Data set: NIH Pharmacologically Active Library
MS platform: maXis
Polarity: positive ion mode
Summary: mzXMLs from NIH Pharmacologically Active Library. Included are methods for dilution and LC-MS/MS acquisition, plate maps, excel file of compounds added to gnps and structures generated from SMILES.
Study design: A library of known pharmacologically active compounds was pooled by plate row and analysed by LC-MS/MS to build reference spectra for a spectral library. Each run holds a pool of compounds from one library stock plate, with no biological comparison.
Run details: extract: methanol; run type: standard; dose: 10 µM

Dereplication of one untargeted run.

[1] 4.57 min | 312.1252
282.076; 100.0 C16H12NO4+
222.055; 42.7 C14H8NO2+
267.053; 38.8
183.069; 32.0
236.071; 29.0 C15H10NO2+
254.080; 26.2 C15H12NO3+
211.064; 25.3
266.081; 24.5 C16H12NO3+
251.058; 20.3
297.099; 20.1
226.087; 19.0 C14H12NO2+
264.066; 18.1 C16H10NO3+
280.096; 17.9 C17H14NO3+
250.050; 15.8 C15H8NO3+
-> Ion C18H18NO4+, likely [M+H]+ of C18H17NO4; structure open. Estimated probability 0.98.
Structure candidates for C18H17NO4 [M+H]+, most likely first: 0.10 3-[(2,4,6-trimethoxyphenyl)methylidene]-1H-indol-2-one, COc1cc(OC)c(C=C2C(=O)Nc3ccccc32)c(OC)c1; 0.09 3-[(2,4,5-trimethoxyphenyl)methylidene]-1H-indol-2-one, COc1cc(OC)c(OC)cc1C=C1C(=O)Nc2ccccc21; 0.81 other

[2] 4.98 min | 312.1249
282.075; 100.0 C16H12NO4+
222.055; 54.6 C14H8NO2+
254.080; 35.9 C15H12NO3+
266.082; 31.7 C16H12NO3+
264.066; 30.9 C16H10NO3+
280.096; 30.0 C17H14NO3+
211.065; 26.2
267.053; 25.6
251.058; 25.5
183.069; 20.7
250.053; 20.3
194.061; 20.1 C13H8NO+
223.062; 19.2
269.101; 17.7
-> Ion C18H18NO4+, likely [M+H]+ of C18H17NO4; structure open. Estimated probability 0.97.
Structure candidates for C18H17NO4 [M+H]+, most likely first: 0.10 3-[(2,4,6-trimethoxyphenyl)methylidene]-1H-indol-2-one, COc1cc(OC)c(C=C2C(=O)Nc3ccccc32)c(OC)c1; 0.09 3-[(2,4,5-trimethoxyphenyl)methylidene]-1H-indol-2-one, COc1cc(OC)c(OC)cc1C=C1C(=O)Nc2ccccc21; 0.81 other

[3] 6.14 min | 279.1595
149.024; 100.0 C8H5O3+
121.029; 36.9 C7H5O2+
150.026; 10.3
222.177; 5.8
169.972; 5.3
149.069; 5.0
120.984; 4.7
122.037; 4.6
148.986; 4.6
156.896; 4.5
169.078; 4.5
123.040; 4.1
124.968; 4.0
151.027; 4.0
-> Ion C16H23O4+, likely [M+H]+ of C16H22O4; structure open. Estimated probability 0.90.
Structure candidates for C16H22O4 [M+H]+, most likely first: 0.26 Dibutyl phthalate, CCCCOC(=O)c1ccccc1C(=O)OCCCC; 0.04 Diisobutyl phthalate, CC(C)COC(=O)c1ccccc1C(=O)OCC(C)C; 0.04 Butyl isobutyl phthalate, CCCCOC(=O)c1ccccc1C(=O)OCC(C)C; 0.66 other

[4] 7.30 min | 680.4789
495.263; 100.0 C30H40O4P+
439.200; 98.5 C26H32O4P+
551.323; 83.8 C34H48O4P+
607.388; 75.3 C38H56O4P+
383.137; 72.3 C22H24O4P+
552.335; 62.6
496.269; 53.9
608.392; 35.4
440.202; 33.0
384.139; 29.1
663.448; 24.7 C42H64O4P+
327.079; 21.6
497.267; 18.5
665.464; 17.9
-> Ion formula C42H67NO4P+; adduct and structure open. Estimated probability 0.94.

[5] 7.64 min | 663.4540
495.260; 100.0 C30H40O4P+
551.326; 61.5 C34H48O4P+
496.266; 54.9
439.203; 53.1 C26H32O4P+
327.074; 52.8 C18H16O4P+
383.143; 38.5 C22H24O4P+
661.479; 33.0
552.332; 25.3
553.341; 22.2 C34H50O4P+
456.054; 21.2
607.393; 19.1 C38H56O4P+
64.023; 18.4
208.094; 18.4
624.847; 17.4
-> Ion formula C42H64O4P+; adduct and structure open. Estimated probability 0.99.
Structure candidates for C42H63O4P [M+H]+, most likely first: 0.22 Tris(2,4-di-tert-butylphenyl)phosphate, CC(C)(C)c1ccc(OP(=O)(Oc2ccc(C(C)(C)C)cc2C(C)(C)C)Oc2ccc(C(C)(C)C)cc2C(C)(C)C)c(C(C)(C)C)c1; 0.04 tris(2,5-ditert-butylphenyl) phosphate, CC(C)(C)c1ccc(C(C)(C)C)c(OP(=O)(Oc2cc(C(C)(C)C)ccc2C(C)(C)C)Oc2cc(C(C)(C)C)ccc2C(C)(C)C)c1; 0.03 tris(2,6-ditert-butylphenyl) phosphate, CC(C)(C)c1cccc(C(C)(C)C)c1OP(=O)(Oc1c(C(C)(C)C)cccc1C(C)(C)C)Oc1c(C(C)(C)C)cccc1C(C)(C)C; 0.71 other

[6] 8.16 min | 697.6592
360.323; 100.0
361.328; 28.0
311.295; 10.3 C20H39O2+
695.464; 5.0
312.308; 4.8
694.463; 4.8
318.275; 3.9
285.011; 3.7
359.350; 3.7
362.319; 3.7
111.128; 3.6
325.851; 3.5
486.300; 3.4
473.369; 3.4
-> Ion formula C44H86N2NaO2+; adduct and structure open. Another ion of the same compound would help confirm this. Estimated probability 0.91.

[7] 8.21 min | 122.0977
106.065; 100.0 C7H8N+
107.074; 57.9
92.048; 33.0 C6H6N+
94.056; 21.6
122.100; 19.4
120.083; 16.1
108.073; 13.5
47.999; 10.6
-> Ion C8H12N+, likely [M+H]+ of C8H11N; structure open. Estimated probability 0.90.
Structure candidates for C8H11N [M+H]+, most likely first: 0.38 2,4,6-Trimethylpyridine, Cc1cc(C)nc(C)c1; 0.04 2,3,6-trimethylpyridine, Cc1ccc(C)c(C)n1; 0.58 other
